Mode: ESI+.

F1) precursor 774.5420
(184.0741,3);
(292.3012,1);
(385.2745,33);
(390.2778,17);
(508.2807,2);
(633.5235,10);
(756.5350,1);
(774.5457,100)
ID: Composition C45H77NO7P+; not identified further. Class: Glycerophospholipids. RT 6.7 min.
Annotated peaks: 774.5457: precursor | 756.5350: C45H75NO6P+ (H2O lost) | 508.2807: C27H43NO6P+ | 184.0741: C5H15NO4P+

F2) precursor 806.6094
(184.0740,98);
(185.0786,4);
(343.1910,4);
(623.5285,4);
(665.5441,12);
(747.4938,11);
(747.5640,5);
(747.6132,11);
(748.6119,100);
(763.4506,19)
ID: The ion is best explained as C47H85NO7P+. RT 6.9 min.
Annotated peaks: 184.0740: C5H15NO4P+

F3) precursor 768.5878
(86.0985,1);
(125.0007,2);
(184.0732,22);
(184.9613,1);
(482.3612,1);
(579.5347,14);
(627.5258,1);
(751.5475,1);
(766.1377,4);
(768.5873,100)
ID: [M+H]+ of PC O-36:4, C44H82NO7P (rule-based lipid annotation). Sum composition; the individual chains are not resolved. RT 6.5 min.
Annotated peaks: 768.5873: precursor | 579.5347: C37H71O4+ | 482.3612: C24H53NO6P+ | 184.0732: C5H15NO4P+ | 125.0007: C2H6O4P+

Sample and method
Sample: run type: pooled QC; method: reversed-phase LC-MS, positive mode, QTOF
Title: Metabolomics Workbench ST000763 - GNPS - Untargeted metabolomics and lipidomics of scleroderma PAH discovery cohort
